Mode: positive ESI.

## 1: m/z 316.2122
Short (≤ 10 %): 81.0699 [C6H9+] / 128.1068 [C7H14NO+ (C9H16O4 lost)]. Medium (10–30 %): 123.1170 [C9H15+ (C7H15NO5 lost)]. Tall (> 30 %): 102.0914 [C5H12NO+] / 316.2117 [C16H30NO5+ (precursor)].
Annotation?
Likely formula C16H29NO5 ([M+H]+, ion C16H30NO5+). Likely class: Fatty Acyls. Estimated probability 0.91. Observed at 5.5 min.
Possible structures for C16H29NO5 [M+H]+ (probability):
  11% COC(=O)CCC(=O)OCCN1C(C)(C)CC(O)CC1(C)C
  3% CC1(C)CC(OC(=O)CCCC(=O)O)CC(C)(C)N1CCO (in silico)
  3% COC(=O)CCC(=O)OC1CC(C)(C)N(CCO)C(C)(C)C1 (in silico)
  83% other

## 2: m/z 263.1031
Short (≤ 10 %): 217.0972 [C12H13N2O2+ (CH2O2 lost)] / 263.1020 [C13H15N2O4+ (precursor)]. Medium (10–30 %): 203.0813 [C11H11N2O2+ (C2H4O2 lost)] / 158.0600 [C10H8NO+ (C3H7NO3 lost)] / 245.0907 / 130.0654 [C9H8N+ (C4H7NO4 lost)]. Tall (> 30 %): 157.0762 [C10H9N2+ (C3H6O4 lost)] / 175.0867 [C10H11N2O+ (C3H4O3 lost)] / 221.0925 [C11H13N2O3+ (C2H2O lost)].
Annotation?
Likely formula C13H14N2O4 ([M+H]+, ion C13H15N2O4+). Likely class: Indoles and derivatives. Estimated probability 0.99. Observed at 5.5 min.
Possible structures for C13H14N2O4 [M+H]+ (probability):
  40% CC(=O)N1C(C(=O)O)CC2(O)c3ccccc3NC12
  16% 2-acetamido-3-(2-oxo-1,3-dihydroindol-3-yl)propanoic acid, CC(=O)NC(CC1C(=O)Nc2ccccc21)C(=O)O
  44% other

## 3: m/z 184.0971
Short (≤ 10 %): 88.0757 [C4H10NO+ (C5H4O2 lost)] / 96.0443 [C5H6NO+ (C4H8O2 lost)] / 113.9637 / 114.9652 / 160.9720 / 131.9744 / 96.0810 [C6H10N+ (C3H4O3 lost)] / 84.0448 [C4H6NO+ (C5H8O2 lost)] / 105.0701 [C8H9+ (CH5NO3 lost)] / 124.0755 [C7H10NO+ (C2H4O2 lost)] / 159.9698 / 90.9476. Medium (10–30 %): 120.0809 [C8H10N+ (CH2O2 + H2O lost)] / 148.0757 [C9H10NO+ (2 H2O lost)]. Tall (> 30 %): 166.0864 [C9H12NO2+ (H2O lost)] / 138.0914 [C8H12NO+ (CH2O2 lost)] / 184.0973 [C9H14NO3+ (precursor)] / 97.0285 [C5H5O2+ (C4H9NO lost)].
What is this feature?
Likely formula C9H13NO3 ([M+H]+, ion C9H14NO3+). Estimated probability 0.88. Observed at 5.6 min.

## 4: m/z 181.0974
Short (≤ 10 %): 136.0997 [C8H12N2+•] / 111.9683 / 129.9795 / 140.0685 / 137.1076 [C8H13N2+ (CO2 lost)] / 122.0839. Medium (10–30 %): 163.0868 [C9H11N2O+ (H2O lost)] / 135.0918 [C8H11N2+ (CH2O2 lost)]. Tall (> 30 %): 181.0973 [C9H13N2O2+ (precursor)].
Identity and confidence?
The ion is C9H13N2O2+. Estimated probability 1.00. Observed at 5.6 min.

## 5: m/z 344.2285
Medium (10–30 %): 177.1122 [C8H17O4+ (piece *CCOCCOCCOCCO)]. Tall (> 30 %): 89.0598 [C4H9O2+ (piece *CCOCCO)] / 133.0860 [C6H13O3+ (piece *CCOCCOCCO)] / 327.2017 [C14H31O8+ (NH3 lost)].
Identity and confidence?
[M+NH4]+ of C14H30O8: heptaethylene glycol, OCCOCCOCCOCCOCCOCCOCCO. Likely class: Organooxygen compounds. Estimated probability 0.96. Observed at 5.6 min.
Possible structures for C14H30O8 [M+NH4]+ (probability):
  96% heptaethylene glycol, OCCOCCOCCOCCOCCOCCOCCO
  4% other

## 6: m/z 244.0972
Short (≤ 10 %): 149.0597 [C9H9O2+ (C5H5NO lost)] / 79.0543 [C6H7+ (C8H7NO3 lost)]. Medium (10–30 %): 107.0492 [C7H7O+ (C7H7NO2 lost)]. Tall (> 30 %): 244.0968 [C14H14NO3+ (precursor)] / 96.0444 [C5H6NO+ (C9H8O2 lost)] / 131.0492 [C9H7O+ (C5H7NO2 lost)] / 103.0543 [C8H7+ (C6H7NO3 lost)].
Best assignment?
The ion is C14H14NO3+. Likely class: Phenylpropanoic acids. Estimated probability 0.94. Observed at 5.7 min.
Possible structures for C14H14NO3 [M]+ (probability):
  30% 2-(3-hydroxypyridin-1-ium-1-yl)-3-phenylpropanoate, O=C(O)C(Cc1ccccc1)[n+]1cccc(O)c1
  70% other

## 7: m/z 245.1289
Tall (> 30 %): 245.1286 [C14H17N2O2+ (precursor)] / 227.1182 [C14H15N2O+ (H2O lost)] / 185.1075 [C12H13N2+ (C2H4O2 lost)].
Best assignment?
Likely formula C14H16N2O2 ([M+H]+, ion C14H17N2O2+). Estimated probability 0.93. Observed at 6.0 min.
Possible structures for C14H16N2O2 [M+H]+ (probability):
  10% CC(=O)Nc1cc2ccccc2nc1C(C)(C)O (in silico)
  90% other

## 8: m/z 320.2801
Short (≤ 10 %): 119.0856 [C9H11+] / 123.1167 [C9H15+ (C8H23NO4 lost)] / 127.1120 [C8H15O+ (C9H23NO3 lost)] / 167.0542 / 233.1572. Medium (10–30 %): 133.1012 [C10H13+ (C7H25NO4 lost)] / 143.1067 [C8H15O2+ (C9H23NO2 lost)]. Tall (> 30 %): 203.1797 [C15H23+ (C2H15NO4 lost)] / 221.1902 [C15H25O+ (C2H13NO3 lost)] / 161.1328 [C12H17+ (C5H21NO4 lost)] / 135.1170 [C10H15+ (C7H23NO4 lost)] / 239.2015 [C15H27O2+ (C2H11NO2 lost)].
What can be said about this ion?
Tentative composition C17H38NO4+. Estimated probability 0.80. Observed at 6.0 min.

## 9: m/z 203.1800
Short (≤ 10 %): 160.1245 [C12H16+•] / 137.9544 / 145.1008 [C11H13+ (C4H10 lost)] / 121.1018 [C9H13+ (C6H10 lost)]. Medium (10–30 %): 161.1328 [C12H17+ (C3H6 lost)] / 162.0074 / 147.1166 [C11H15+ (C4H8 lost)] / 84.9599 / 143.9966. Tall (> 30 %): 203.1796 [C15H23+ (precursor)] / 119.0855 [C9H11+ (C6H12 lost)] / 133.1011 [C10H13+ (C5H10 lost)].
What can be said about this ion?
The ion is C15H23+. Estimated probability 1.00. Observed at 6.0 min.
Possible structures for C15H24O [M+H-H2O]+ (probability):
  9% CC(C)C1=CC2=C(CCC2(C)O)C(C)CC1
  3% CC1CCC=C2C(O)CC3C(C3(C)C)C21C
  88% other

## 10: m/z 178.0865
Short (≤ 10 %): 132.0445 [C8H6NO+ (C2H6O lost)] / 136.0759 [C8H10NO+ (C2H2O lost)] / 119.0493 [C8H7O+ (C2H5NO lost)] / 118.0652 [C8H8N+ (C2H4O2 lost)]. Medium (10–30 %): 132.0808 [C9H10N+ (CH2O2 lost)] / 178.0864 [C10H12NO2+ (precursor)]. Tall (> 30 %): 160.0759 [C10H10NO+ (H2O lost)].
What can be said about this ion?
Likely formula C10H11NO2 ([M+H]+, ion C10H12NO2+). Estimated probability 0.89. Observed at 6.0 min.
Possible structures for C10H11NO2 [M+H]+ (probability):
  9% 3-(2-hydroxyethyl)-1,3-dihydroindol-2-one, O=C1Nc2ccccc2C1CCO
  8% 3-hydroxy-1,3,4,5-tetrahydro-1-benzazepin-2-one, O=C1Nc2ccccc2CCC1O
  4% 3a-Hydroxyfuroindoline, OC12CCOC1Nc1ccccc12
  3% CC1c2ccccc2NC(=O)C1O (in silico)
  76% other

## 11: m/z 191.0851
Short (≤ 10 %): 105.9630 / 149.0430. Medium (10–30 %): 114.0374 [C5H8NS+ (C2H7NO2 lost)] / 167.9774 / 132.0479 [C5H10NOS+ (C2H5NO lost)] / 102.0372 [C4H8NS+ (C3H7NO2 lost)] / 131.0640 [C5H11N2S+ (C2H4O2 lost)] / 174.0585 [C7H12NO2S+ (NH3 lost)]. Tall (> 30 %): 114.0551 [C5H8NO2+ (C2H7NS lost)] / 120.0479 [C4H10NOS+ (C3H5NO lost)] / 149.0744 [C5H13N2OS+ (C2H2O lost)] / 103.0212 [C4H7OS+ (C3H8N2O lost)] / 191.0844 [C7H15N2O2S+ (precursor)].
Annotation?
The ion is C7H15N2O2S+. Likely class: Carboxylic acids and derivatives. Estimated probability 1.00. Observed at 6.0 min.

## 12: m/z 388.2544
Medium (10–30 %): 177.1121 [C8H17O4+ (piece *CCOCCOCCOCCO)]. Tall (> 30 %): 89.0598 [C4H9O2+ (piece *CCOCCO)] / 133.0859 [C6H13O3+ (piece *CCOCCOCCO)] / 371.2283 [C16H35O9+ (NH3 lost)].
Best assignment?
[M+NH4]+ of C16H34O9: Octaethylene glycol, OCCOCCOCCOCCOCCOCCOCCOCCO. Likely class: Organooxygen compounds. Estimated probability 0.91. Observed at 6.1 min.
Possible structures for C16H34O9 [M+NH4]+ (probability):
  91% Octaethylene glycol, OCCOCCOCCOCCOCCOCCOCCOCCO
  9% other

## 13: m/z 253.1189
Short (≤ 10 %): 147.0918 [C9H11N2+ (C3H6O4 lost)] / 217.0975 [C12H13N2O2+ (2 H2O lost)] / 161.1076 [C10H13N2+ (C2H4O4 lost)]. Medium (10–30 %): 207.1123 [C11H15N2O2+ (CH2O2 lost)]. Tall (> 30 %): 235.1079 [C12H15N2O3+ (H2O lost)] / 253.1185 [C12H17N2O4+ (precursor)].
What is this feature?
Likely formula C12H16N2O4 ([M+H]+, ion C12H17N2O4+). Estimated probability 0.97. Observed at 6.2 min.
Possible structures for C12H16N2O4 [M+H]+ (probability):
  20% 3-ethyl-2,5-pyrazinedipropanoic acid, CCc1nc(CCC(=O)O)cnc1CCC(=O)O
  13% Cc1nc(CCC(=O)O)c(C)nc1CCC(=O)O
  5% OCC1Cc2nc3c(nc2CO1)C(CO)OCC3
  62% other

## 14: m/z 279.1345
Medium (10–30 %): 94.0653 [C6H8N+ (C8H11NO4 lost)] / 146.0964 [C10H12N+ (C4H7NO4 lost)] / 191.1175 [C11H15N2O+ (C3H4O3 lost)] / 80.9482 / 192.1022 [C11H14NO2+ (C3H5NO2 lost)] / 149.0234 [C8H5O3+ (C6H14N2O lost)] / 279.1334 [C14H19N2O4+ (precursor)] / 84.0810 [C5H10N+ (C9H9NO4 lost)] / 148.0758 [C9H10NO+ (C5H9NO3 lost)] / 158.0966 [C11H12N+ (C3H7NO4 lost)]. Tall (> 30 %): 175.1230 [C11H15N2+ (C3H4O4 lost)] / 148.1122 [C10H14N+ (C4H5NO4 lost)] / 86.0966 [C5H12N+ (C9H7NO4 lost)] / 122.0603 [C7H8NO+ (C7H11NO3 lost)] / 82.0653 [C5H8N+ (C9H11NO4 lost)] / 237.1242 [C12H17N2O3+ (C2H2O lost)] / 134.0965 [C9H12N+ (C5H7NO4 lost)] / 128.0703 [C6H10NO2+ (C8H9NO2 lost)].
Which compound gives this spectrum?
Tentative composition C14H19N2O4+. Estimated probability 0.52. Observed at 6.3 min.

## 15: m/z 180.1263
Short (≤ 10 %): 97.9914. Medium (10–30 %): 180.1260 [C6H19N3OP+ (precursor)]. Tall (> 30 %): 135.0682 [C4H12N2OP+ (C2H7N lost)] / 153.0789.
What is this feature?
[M+H]+ of C6H18N3OP: Hexamethylphosphoramide, CN(C)P(=O)(N(C)C)N(C)C. Likely class: Organic phosphoric acids and derivatives. Estimated probability 0.94. Observed at 6.3 min.
Possible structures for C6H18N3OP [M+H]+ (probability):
  94% Hexamethylphosphoramide, CN(C)P(=O)(N(C)C)N(C)C
  6% other

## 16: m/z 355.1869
Short (≤ 10 %): 97.0285 [C5H5O2+] / 221.1289 [C12H17N2O2+ (C5H10O4 lost)] / 337.1776 / 86.0965 [C5H12N+] / 223.1436 [C12H19N2O2+ (C5H8O4 lost)] / 139.0864 [C7H11N2O+] / 196.1912 / 168.0240. Medium (10–30 %): 167.0813 [C8H11N2O2+ (C9H16O4 lost)]. Tall (> 30 %): 355.1870 [C17H27N2O6+ (precursor)] / 211.1442 [C11H19N2O2+ (C6H8O4 lost)] / 319.1648 [C17H23N2O4+ (2 H2O lost)] / 309.1809 [C16H25N2O4+ (CH2O2 lost)] / 212.1282 [C11H18NO3+ (C6H9NO3 lost)] / 194.1174 [C11H16NO2+ (C6H11NO4 lost)].
Annotation?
Likely formula C17H26N2O6 ([M+H]+, ion C17H27N2O6+). Estimated probability 0.84. Observed at 6.3 min.
Possible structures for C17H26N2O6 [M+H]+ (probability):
  27% CC(C)CC1C(=O)N2CCCC2C2(O)OC(C(=O)O)(C(C)C)C(=O)N12
  73% other

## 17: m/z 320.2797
Short (≤ 10 %): 107.0859 [C8H11+] / 280.3276 / 147.1180. Medium (10–30 %): 133.1012 [C10H13+ (C7H25NO4 lost)] / 125.0963 [C8H13O+ (C9H25NO3 lost)] / 123.1168 [C9H15+ (C8H23NO4 lost)] / 239.2010 [C15H27O2+ (C2H11NO2 lost)] / 119.0856 [C9H11+]. Tall (> 30 %): 143.1070 [C8H15O2+ (C9H23NO2 lost)] / 203.1798 [C15H23+ (C2H15NO4 lost)] / 221.1901 [C15H25O+ (C2H13NO3 lost)] / 135.1169 [C10H15+ (C7H23NO4 lost)] / 161.1330 [C12H17+ (C5H21NO4 lost)].
Annotation?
Tentative composition C17H38NO4+. Estimated probability 0.80. Observed at 6.5 min.

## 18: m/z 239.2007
Short (≤ 10 %): 147.1168 / 221.1901 [C15H25O+ (H2O lost)] / 93.0700 [C7H9+ (C8H18O2 lost)] / 99.0805 [C6H11O+ (C9H16O lost)] / 127.1116 [C8H15O+ (C7H12O lost)] / 125.0956 [C8H13O+ (C7H14O lost)]. Medium (10–30 %): 161.1327 [C12H17+ (C3H10O2 lost)] / 123.1168 [C9H15+ (C6H12O2 lost)] / 119.0856 [C9H11+ (C6H16O2 lost)] / 133.1012 / 107.0856 [C8H11+ (C7H16O2 lost)] / 109.1011 [C8H13+ (C7H14O2 lost)] / 95.0856 [C7H11+ (C8H16O2 lost)]. Tall (> 30 %): 135.1168 [C10H15+ (C5H12O2 lost)] / 203.1795 [C15H23+ (2 H2O lost)].
Identity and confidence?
The ion is C15H27O2+. Estimated probability 1.00. Observed at 6.5 min.

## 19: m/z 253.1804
Medium (10–30 %): 159.1169 [C12H15+ (C3H10O3 lost)] / 189.1639 [C14H21+ (CH2O2 + H2O lost)] / 107.0854 [C8H11+ (C7H14O3 lost)] / 157.1012 [C12H13+ (C3H12O3 lost)] / 133.1011 [C10H13+ (C5H12O3 lost)] / 109.1008 [C8H13+ (C7H12O3 lost)] / 195.1378 [C12H19O2+ (C3H6O lost)] / 81.0701 [C6H9+ (C9H16O3 lost)] / 121.1013 [C9H13+ (C6H12O3 lost)] / 135.1168 [C10H15+ (C5H10O3 lost)] / 161.1325 [C12H17+ (C3H8O3 lost)]. Tall (> 30 %): 253.1792 [C15H25O3+ (precursor)] / 235.1694 [C15H23O2+ (H2O lost)] / 217.1586 [C15H21O+ (2 H2O lost)] / 173.1328 [C13H17+ (C2H8O3 lost)] / 199.1487 [C15H19+ (3 H2O lost)] / 119.0857 [C9H11+ (C6H14O3 lost)] / 95.0855 [C7H11+ (C8H14O3 lost)].
Annotation?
The ion is C15H25O3+. Estimated probability 1.00. Observed at 6.6 min.

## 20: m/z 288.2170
Short (≤ 10 %): 119.0858 [C9H11+ (C6H19NO4 lost)] / 159.1171 [C12H15+ (C3H15NO4 lost)] / 133.1014 [C10H13+ (C5H17NO4 lost)] / 173.1326 [C13H17+ (C2H13NO4 lost)] / 195.1377 [C12H19O2+ (C3H11NO2 lost)] / 95.0855 [C7H11+ (C8H19NO4 lost)] / 157.1014 [C12H13+ (C3H17NO4 lost)] / 105.0698 [C8H9+ (C7H21NO4 lost)] / 107.0855 [C8H11+ (C7H19NO4 lost)] / 109.1012 [C8H13+ (C7H17NO4 lost)] / 147.1169 [C11H15+ (C4H15NO4 lost)] / 161.1329 [C12H17+ (C3H13NO4 lost)]. Medium (10–30 %): 217.1590 [C15H21O+ (H9NO3 lost)] / 235.1696 [C15H23O2+ (2 H2O + NH3 lost)] / 189.1636 [C14H21+ (CH9NO4 lost)] / 199.1477 [C15H19+ (H11NO4 lost)]. Tall (> 30 %): 253.1799 [C15H25O3+ (H2O + NH3 lost)].
What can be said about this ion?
Likely formula C15H26O4 ([M+NH4]+, ion C15H30NO4+). Likely class: Prenol lipids. Estimated probability 0.99. Observed at 6.6 min.

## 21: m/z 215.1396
Medium (10–30 %): 179.1181 [C10H15N2O+ (2 H2O lost)] / 215.1397 [C10H19N2O3+ (precursor)]. Tall (> 30 %): 197.1286 [C10H17N2O2+ (H2O lost)].
Annotation?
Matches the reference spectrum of Dethiobiotin. Formula C10H18N2O3, ion [M+H]+, structure CC1NC(=O)NC1CCCCCC(=O)O. No standard was run, so an isomer is possible. Compound class: Lipids and lipid-like molecules / Fatty Acyls. Observed at 6.8 min.

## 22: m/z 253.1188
Short (≤ 10 %): 217.0977 [C12H13N2O2+ (2 H2O lost)] / 175.1234 [C11H15N2+ (CH2O4 lost)] / 135.1171 [C10H15+ (C2H2N2O4 lost)] / 176.1071 [C11H14NO+ (CH3NO3 lost)] / 161.1078 [C10H13N2+ (C2H4O4 lost)] / 217.1589 / 147.0918 [C9H11N2+ (C3H6O4 lost)] / 107.0857 [C8H11+ (C4H6N2O4 lost)]. Medium (10–30 %): 148.1122 [C10H14N+ (C2H3NO4 lost)] / 207.1129 [C11H15N2O2+ (CH2O2 lost)]. Tall (> 30 %): 235.1079 [C12H15N2O3+ (H2O lost)] / 253.1189 [C12H17N2O4+ (precursor)].
Best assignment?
Likely formula C12H16N2O4 ([M+H]+, ion C12H17N2O4+). Estimated probability 0.93. Observed at 6.9 min.
Possible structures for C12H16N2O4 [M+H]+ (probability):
  16% 3-ethyl-2,5-pyrazinedipropanoic acid, CCc1nc(CCC(=O)O)cnc1CCC(=O)O
  13% Cc1nc(CCC(=O)O)c(C)nc1CCC(=O)O
  5% OCC1Cc2nc3c(nc2CO1)C(CO)OCC3
  66% other

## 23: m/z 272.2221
Short (≤ 10 %): 107.0856 [C8H11+ (C7H19NO3 lost)] / 161.1325 [C12H17+ (C3H13NO3 lost)] / 191.1797 [C14H23+ (CH7NO3 lost)] / 133.1013 [C10H13+ (C5H17NO3 lost)]. Medium (10–30 %): 159.1168 [C12H15+ (C3H15NO3 lost)] / 145.1013 [C11H13+ (C4H17NO3 lost)] / 177.1637 [C13H21+ (C2H9NO3 lost)] / 109.1011 [C8H13+ (C7H17NO3 lost)] / 95.0856 [C7H11+ (C8H19NO3 lost)] / 121.1012 [C9H13+ (C6H17NO3 lost)] / 119.0855 [C9H11+ (C6H19NO3 lost)] / 135.1168 [C10H15+ (C5H15NO3 lost)] / 173.1326 [C13H17+ (C2H13NO3 lost)]. Tall (> 30 %): 219.1747 [C15H23O+ (2 H2O + NH3 lost)] / 237.1852 [C15H25O2+ (H2O + NH3 lost)] / 201.1638 [C15H21+ (H9NO3 lost)] / 175.1483 [C13H19+ (C2H11NO3 lost)] / 272.2220 [C15H30NO3+ (precursor)].
Annotation?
The ion is C15H30NO3+. Estimated probability 1.00. Observed at 6.9 min.

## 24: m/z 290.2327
Short (≤ 10 %): 105.0701 [C8H9+ (C7H23NO4 lost)] / 121.1013 [C9H13+ (C6H19NO4 lost)] / 135.1170 [C10H15+ (C5H17NO4 lost)] / 147.1169 [C11H15+ (C4H17NO4 lost)]. Medium (10–30 %): 127.1117 [C8H15O+ (C7H17NO3 lost)] / 191.1789 [C14H23+ (CH9NO4 lost)] / 119.0853 [C9H11+ (C6H21NO4 lost)] / 133.1013 [C10H13+ (C5H19NO4 lost)] / 109.1011 [C8H13+ (C7H19NO4 lost)] / 107.0856 [C8H11+ (C7H21NO4 lost)] / 95.0857 [C7H11+ (C8H21NO4 lost)] / 159.1167 [C12H15+ (C3H17NO4 lost)] / 125.0962 [C8H13O+ (C7H19NO3 lost)]. Tall (> 30 %): 219.1747 [C15H23O+ (H9NO3 lost)] / 151.1118 [C10H15O+ (C5H17NO3 lost)] / 237.1849 [C15H25O2+ (2 H2O + NH3 lost)] / 145.1012 [C11H13+ (C4H19NO4 lost)] / 201.1637 [C15H21+ (H11NO4 lost)].
What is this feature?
Likely formula C15H28O4 ([M+NH4]+, ion C15H32NO4+). Estimated probability 0.95. Observed at 6.9 min.

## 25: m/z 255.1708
Short (≤ 10 %): 97.0650 [C6H9O+ (C7H14N2O2 lost)] / 227.1757 [C12H23N2O2+ (CO lost)] / 112.1122 [C7H14N+ (C6H9NO3 lost)]. Medium (10–30 %): 237.1603 [C13H21N2O2+ (H2O lost)] / 166.1231 [C10H16NO+ (C3H7NO2 lost)] / 209.1651 [C12H21N2O+ (CH2O2 lost)]. Tall (> 30 %): 130.1227 [C7H16NO+ (C6H7NO2 lost)] / 255.1705 [C13H23N2O3+ (precursor)].
Which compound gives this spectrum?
Likely formula C13H22N2O3 ([M+H]+, ion C13H23N2O3+). Likely class: Carboxylic acids and derivatives. Estimated probability 0.78. Observed at 7.0 min.

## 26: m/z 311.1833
Short (≤ 10 %): 181.0238 / 249.1024. Medium (10–30 %): 293.1721 [C15H26NaO4+ (H2O lost)]. Tall (> 30 %): 311.1826 [C15H28NaO5+ (precursor)].
Annotation?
The ion is C15H28NaO5+. Estimated probability 0.91. Observed at 7.1 min.

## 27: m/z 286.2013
Short (≤ 10 %): 161.1328 [C12H17+ (C3H11NO4 lost)] / 105.0701 [C8H9+ (C7H19NO4 lost)] / 205.1591 [C14H21O+ (CH7NO3 lost)] / 159.0804 / 191.1421 / 81.0702 [C6H9+] / 131.0859 [C10H11+ (C5H17NO4 lost)]. Medium (10–30 %): 120.0806 / 145.1013 [C11H13+ (C4H15NO4 lost)] / 95.0855 [C7H11+ (C8H17NO4 lost)]. Tall (> 30 %): 233.1539 [C15H21O2+ (2 H2O + NH3 lost)] / 251.1638 [C15H23O3+ (H2O + NH3 lost)] / 215.1434 [C15H19O+ (H9NO3 lost)] / 187.1483 [C14H19+ (CH9NO4 lost)] / 269.1738 / 245.1285 / 268.1162 / 173.1331 [C13H17+ (C2H11NO4 lost)].
What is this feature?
The ion is C15H28NO4+. Estimated probability 1.00. Observed at 7.2 min.

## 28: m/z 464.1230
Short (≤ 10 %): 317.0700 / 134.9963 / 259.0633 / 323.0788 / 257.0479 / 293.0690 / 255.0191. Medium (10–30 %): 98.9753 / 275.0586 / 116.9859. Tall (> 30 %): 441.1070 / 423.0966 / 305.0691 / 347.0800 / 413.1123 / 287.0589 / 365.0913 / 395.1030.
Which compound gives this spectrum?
Unknown. Observed at 7.2 min.

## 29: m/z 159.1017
Short (≤ 10 %): 128.9510 / 97.0650 [C6H9O+ (C2H6O2 lost)] / 90.9770 / 85.0651 [C5H9O+ (C3H6O2 lost)] / 111.0805 [C7H11O+ (CH4O2 lost)]. Medium (10–30 %): 81.0701 [C6H9+ (C2H6O3 lost)] / 141.0912 [C8H13O2+ (H2O lost)] / 101.0599 [C5H9O2+ (C3H6O lost)] / 83.0493 [C5H7O+ (C3H8O2 lost)]. Tall (> 30 %): 95.0856 [C7H11+ (CH2O2 + H2O lost)] / 123.0806 [C8H11O+ (2 H2O lost)] / 99.0805 [C6H11O+ (C2H4O2 lost)].
What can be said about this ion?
The ion is C8H15O3+. Estimated probability 1.00. Observed at 7.2 min.

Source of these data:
Species: Fusarium culmorum
MS platform: Q-Exactive
Preparation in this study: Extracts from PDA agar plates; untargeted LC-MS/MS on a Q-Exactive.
Treatment: monoculture
Medium: PDA agar
Project: Fusarium - Serratia Interaction
Repository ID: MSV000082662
